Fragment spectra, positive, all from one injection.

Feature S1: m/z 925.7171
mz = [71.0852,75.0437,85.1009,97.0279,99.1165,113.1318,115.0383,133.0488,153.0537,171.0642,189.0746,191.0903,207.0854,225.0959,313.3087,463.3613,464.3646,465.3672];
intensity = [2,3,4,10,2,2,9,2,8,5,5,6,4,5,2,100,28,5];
Ion formula C50H101O14+; adduct and structure open. It comes off at 12.6 min.
Peak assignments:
- 97.0279 C5H5O2+
- 115.0383 C5H7O3+
- 153.0537 C8H9O3+
- 171.0642 C8H11O4+
- 189.0746 C8H13O5+
- 191.0903 C8H15O5+
- 225.0959 C8H17O7+
- 463.3613 C25H51O7+

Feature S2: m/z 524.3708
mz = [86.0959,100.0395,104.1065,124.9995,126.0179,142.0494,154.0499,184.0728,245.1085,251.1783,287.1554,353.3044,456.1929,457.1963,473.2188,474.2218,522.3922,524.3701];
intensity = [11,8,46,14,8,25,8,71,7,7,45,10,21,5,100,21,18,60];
LPC 18:0, C26H54NO7P, [M+H]+; lysophosphatidylcholine by its class-specific fragments. It comes off at 12.0 min.
Peak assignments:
- 86.0959 C5H12N+
- 100.0395 C4H6NO2+
- 104.1065 C5H14NO+
- 124.9995 C2H6O4P+
- 126.0179 C5H4NO3+
- 142.0494 C6H8NO3+
- 154.0499 C7H8NO3+
- 251.1783 C19H23+
- 353.3044 C22H41O3+
- 524.3701 C26H55NO7P+ precursor

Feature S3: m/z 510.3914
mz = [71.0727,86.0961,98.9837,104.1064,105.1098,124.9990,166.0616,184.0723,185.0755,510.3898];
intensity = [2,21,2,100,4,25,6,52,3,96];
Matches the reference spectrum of LPC O-18:0: C26H56NO6P, ion [M+H]+. Compound class: ether lysophosphatidylcholine. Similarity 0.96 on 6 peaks. It comes off at 12.3 min.
Peak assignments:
- 86.0961 C5H12N+
- 98.9837 H4O4P+
- 104.1064 C5H14NO+
- 124.9990 C2H6O4P+
- 166.0616 C5H13NO3P+
- 184.0723 C5H15NO4P+
- 510.3898 C26H57NO6P+ precursor

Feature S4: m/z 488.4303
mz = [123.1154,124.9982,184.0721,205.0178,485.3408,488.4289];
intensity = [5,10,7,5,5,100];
Not annotated. It comes off at 13.7 min.

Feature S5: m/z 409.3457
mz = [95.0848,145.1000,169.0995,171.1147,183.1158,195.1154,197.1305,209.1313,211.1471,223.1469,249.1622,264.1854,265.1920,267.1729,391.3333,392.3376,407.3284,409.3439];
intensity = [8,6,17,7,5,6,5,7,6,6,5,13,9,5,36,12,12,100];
Ion formula C29H45O+; adduct and structure open. It comes off at 14.4 min.
Peak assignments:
- 95.0848 C7H11+
- 145.1000 C11H13+
- 169.0995 C13H13+
- 171.1147 C13H15+
- 183.1158 C14H15+
- 195.1154 C15H15+
- 197.1305 C15H17+
- 209.1313 C16H17+
- 211.1471 C16H19+
- 223.1469 C17H19+
- 265.1920 C20H25+
- 267.1729 C19H23O+
- 391.3333 C29H43+ (loss of H2O)
- 409.3439 C29H45O+ precursor

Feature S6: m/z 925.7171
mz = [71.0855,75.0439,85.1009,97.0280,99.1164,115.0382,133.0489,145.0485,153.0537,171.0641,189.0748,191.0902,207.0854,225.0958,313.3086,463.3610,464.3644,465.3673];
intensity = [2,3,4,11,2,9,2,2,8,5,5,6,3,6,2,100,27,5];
Ion formula C50H101O14+; adduct and structure open. It comes off at 12.6 min.
Peak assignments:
- 97.0280 C5H5O2+
- 115.0382 C5H7O3+
- 153.0537 C8H9O3+
- 171.0641 C8H11O4+
- 189.0748 C8H13O5+
- 191.0902 C8H15O5+
- 225.0958 C8H17O7+
- 463.3610 C25H51O7+

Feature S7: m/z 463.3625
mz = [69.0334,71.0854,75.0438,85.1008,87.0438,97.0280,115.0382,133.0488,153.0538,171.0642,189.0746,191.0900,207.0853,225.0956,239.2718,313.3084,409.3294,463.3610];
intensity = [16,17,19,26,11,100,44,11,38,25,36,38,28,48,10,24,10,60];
Ion C25H51O7+, likely [M+H]+ of C25H50O7; structure open. It comes off at 12.6 min.
Peak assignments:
- 69.0334 C4H5O+
- 71.0854 C5H11+
- 75.0438 C3H7O2+
- 85.1008 C6H13+
- 87.0438 C4H7O2+
- 97.0280 C5H5O2+
- 115.0382 C5H7O3+
- 133.0488 C5H9O4+
- 153.0538 C8H9O3+
- 171.0642 C8H11O4+
- 189.0746 C8H13O5+
- 191.0900 C8H15O5+
- 207.0853 C8H15O6+
- 225.0956 C8H17O7+
- 239.2718 C17H35+
- 313.3084 C20H41O2+
- 409.3294 C25H45O4+ (loss of 3 H2O)
- 463.3610 C25H51O7+ precursor
Structure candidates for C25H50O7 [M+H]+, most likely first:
- sacrotride A, CCCCCCC(C)CCCCCCCCCOCC(O)COC1C(O)C(O)C(O)C1O (0.26)
- CC(C)CCCCCCCCCCCCCCOCC(O)COC1C(O)C(O)C(O)C1O (0.13)
- other (0.61)

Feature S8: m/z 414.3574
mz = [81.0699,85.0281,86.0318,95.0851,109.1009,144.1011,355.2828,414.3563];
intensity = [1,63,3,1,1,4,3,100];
Fragments are those of a acylcarnitine. Mass fits CAR 17:0, C24H47NO4, as [M+H]+. It comes off at 12.2 min.
Peak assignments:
- 85.0281 C4H5O2+
- 144.1011 C7H14NO2+
- 355.2828 C21H39O4+ (loss of C3H9N)
- 414.3563 C24H48NO4+ precursor

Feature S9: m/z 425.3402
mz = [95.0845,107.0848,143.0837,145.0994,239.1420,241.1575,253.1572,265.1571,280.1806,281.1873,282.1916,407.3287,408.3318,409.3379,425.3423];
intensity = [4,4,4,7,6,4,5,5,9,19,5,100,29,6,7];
Tentative composition C29H45O2+. It comes off at 14.4 min.
Peak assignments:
- 145.0994 C11H13+
- 239.1420 C17H19O+
- 253.1572 C18H21O+
- 281.1873 C20H25O+
- 407.3287 C29H43O+ (loss of H2O)
- 425.3423 C29H45O2+ precursor

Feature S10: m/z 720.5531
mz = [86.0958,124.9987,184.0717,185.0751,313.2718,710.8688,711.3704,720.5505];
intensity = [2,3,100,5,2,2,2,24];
[M+H]+ of PC 31:0, C39H78NO8P (rule-based lipid annotation). It comes off at 14.3 min.
Peak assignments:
- 184.0717 C5H15NO4P+
- 720.5505 C39H79NO8P+ precursor

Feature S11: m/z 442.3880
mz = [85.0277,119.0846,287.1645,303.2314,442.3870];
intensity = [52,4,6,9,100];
Ion formula C26H52NO4+; adduct and structure open. Class: Fatty Acyls. It comes off at 13.9 min.
Peak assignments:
- 85.0277 C4H5O2+
- 119.0846 C9H11+
- 442.3870 C26H52NO4+ precursor

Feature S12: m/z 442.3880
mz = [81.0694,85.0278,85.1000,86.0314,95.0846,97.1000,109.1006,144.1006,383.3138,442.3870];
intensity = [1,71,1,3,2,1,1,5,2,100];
Level 3: CAR 19:0 | C26H51NO4 | [M+H]+. It comes off at 13.7 min.
Peak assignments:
- 85.0278 C4H5O2+
- 144.1006 C7H14NO2+
- 442.3870 C26H52NO4+ precursor

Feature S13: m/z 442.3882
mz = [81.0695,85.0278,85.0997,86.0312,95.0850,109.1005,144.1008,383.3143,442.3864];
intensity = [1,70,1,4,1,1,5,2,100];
Fragments are those of a acylcarnitine. Mass fits CAR 19:0, C26H51NO4, as [M+H]+. It comes off at 13.7 min.
Peak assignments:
- 85.0278 C4H5O2+
- 144.1008 C7H14NO2+
- 442.3864 C26H52NO4+ precursor

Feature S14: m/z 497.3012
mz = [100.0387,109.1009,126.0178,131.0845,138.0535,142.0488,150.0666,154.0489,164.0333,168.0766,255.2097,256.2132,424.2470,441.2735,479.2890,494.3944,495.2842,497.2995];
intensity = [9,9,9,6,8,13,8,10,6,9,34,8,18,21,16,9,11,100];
Ion C29H41N2O5+, likely [M+H]+ of C29H40N2O5; structure open. It comes off at 12.4 min.
Peak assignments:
- 100.0387 C4H6NO2+
- 109.1009 C8H13+
- 126.0178 C5H4NO3+
- 131.0845 C10H11+
- 138.0535 C7H8NO2+
- 142.0488 C6H8NO3+
- 154.0489 C7H8NO3+
- 164.0333 C8H6NO3+
- 255.2097 C19H27+
- 424.2470 C26H34NO4+ (loss of C3H7NO)
- 441.2735 C26H37N2O4+ (loss of C3H4O)
- 479.2890 C29H39N2O4+ (loss of H2O)
- 497.2995 C29H41N2O5+ precursor

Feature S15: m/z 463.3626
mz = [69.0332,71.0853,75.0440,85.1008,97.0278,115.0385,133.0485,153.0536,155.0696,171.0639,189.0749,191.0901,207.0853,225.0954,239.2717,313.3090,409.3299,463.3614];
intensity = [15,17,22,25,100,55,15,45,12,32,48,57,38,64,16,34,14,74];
Ion C25H51O7+, likely [M+H]+ of C25H50O7; structure open. It comes off at 12.5 min.
Peak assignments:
- 69.0332 C4H5O+
- 71.0853 C5H11+
- 75.0440 C3H7O2+
- 85.1008 C6H13+
- 97.0278 C5H5O2+
- 115.0385 C5H7O3+
- 133.0485 C5H9O4+
- 153.0536 C8H9O3+
- 155.0696 C8H11O3+
- 171.0639 C8H11O4+
- 189.0749 C8H13O5+
- 191.0901 C8H15O5+
- 207.0853 C8H15O6+
- 225.0954 C8H17O7+
- 239.2717 C17H35+
- 313.3090 C20H41O2+
- 409.3299 C25H45O4+ (loss of 3 H2O)
- 463.3614 C25H51O7+ precursor
Structure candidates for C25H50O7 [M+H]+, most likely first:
- sacrotride A, CCCCCCC(C)CCCCCCCCCOCC(O)COC1C(O)C(O)C(O)C1O (0.26)
- CC(C)CCCCCCCCCCCCCCOCC(O)COC1C(O)C(O)C(O)C1O (0.13)
- other (0.61)

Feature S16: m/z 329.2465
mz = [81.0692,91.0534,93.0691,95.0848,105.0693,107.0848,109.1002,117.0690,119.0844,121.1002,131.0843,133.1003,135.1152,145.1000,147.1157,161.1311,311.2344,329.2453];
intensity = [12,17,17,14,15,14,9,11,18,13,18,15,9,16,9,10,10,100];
Ion formula C22H33O2+; adduct and structure open. Class: Fatty Acyls. It comes off at 14.1 min.
Peak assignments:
- 81.0692 C6H9+
- 91.0534 C7H7+
- 93.0691 C7H9+
- 95.0848 C7H11+
- 105.0693 C8H9+
- 107.0848 C8H11+
- 109.1002 C8H13+
- 117.0690 C9H9+
- 119.0844 C9H11+
- 121.1002 C9H13+
- 131.0843 C10H11+
- 133.1003 C10H13+
- 135.1152 C10H15+
- 145.1000 C11H13+
- 147.1157 C11H15+
- 161.1311 C12H17+
- 311.2344 C22H31O+ (loss of H2O)
- 329.2453 C22H33O2+ precursor

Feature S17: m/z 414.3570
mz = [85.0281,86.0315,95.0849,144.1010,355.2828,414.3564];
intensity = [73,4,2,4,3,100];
[M+H]+ of CAR 17:0, C24H47NO4 (rule-based lipid annotation). The spectrum gives chain length, not branching or attachment site. It comes off at 12.1 min.
Peak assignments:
- 85.0281 C4H5O2+
- 144.1010 C7H14NO2+
- 414.3564 C24H48NO4+ precursor

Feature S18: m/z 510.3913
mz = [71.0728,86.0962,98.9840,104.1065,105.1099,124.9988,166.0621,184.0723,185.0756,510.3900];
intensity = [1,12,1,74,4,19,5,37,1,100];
C26H56NO6P, seen as [M+H]+: LPC O-18:0. Compound class: ether lysophosphatidylcholine. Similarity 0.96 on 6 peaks. It comes off at 12.3 min.
Peak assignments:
- 86.0962 C5H12N+
- 98.9840 H4O4P+
- 104.1065 C5H14NO+
- 124.9988 C2H6O4P+
- 166.0621 C5H13NO3P+
- 184.0723 C5H15NO4P+
- 510.3900 C26H57NO6P+ precursor

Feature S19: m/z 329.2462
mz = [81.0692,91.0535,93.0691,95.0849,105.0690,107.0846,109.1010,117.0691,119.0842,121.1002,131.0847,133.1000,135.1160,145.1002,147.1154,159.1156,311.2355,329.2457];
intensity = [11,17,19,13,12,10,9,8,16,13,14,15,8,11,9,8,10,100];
Ion formula C22H33O2+; adduct and structure open. Class: Fatty Acyls. It comes off at 14.2 min.
Peak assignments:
- 81.0692 C6H9+
- 91.0535 C7H7+
- 93.0691 C7H9+
- 95.0849 C7H11+
- 105.0690 C8H9+
- 107.0846 C8H11+
- 109.1010 C8H13+
- 117.0691 C9H9+
- 119.0842 C9H11+
- 121.1002 C9H13+
- 131.0847 C10H11+
- 133.1000 C10H13+
- 135.1160 C10H15+
- 145.1002 C11H13+
- 147.1154 C11H15+
- 159.1156 C12H15+
- 311.2355 C22H31O+ (loss of H2O)
- 329.2457 C22H33O2+ precursor

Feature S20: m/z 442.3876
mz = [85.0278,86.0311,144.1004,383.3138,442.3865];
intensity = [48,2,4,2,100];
Ion formula C26H52NO4+; adduct and structure open. Class: Fatty Acyls. It comes off at 13.6 min.
Peak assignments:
- 85.0278 C4H5O2+
- 144.1004 C7H14NO2+
- 383.3138 C23H43O4+ (loss of C3H9N)
- 442.3865 C26H52NO4+ precursor

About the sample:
Source: Corallistidae (sponge)
Method: C18 reversed phase, positive ESI, Bruker ImpactII Qq-TOF
Setting: Solomon Islands
Extract: dichloromethane-methanol (1:1)
Material: frozen sponge tissue
Study: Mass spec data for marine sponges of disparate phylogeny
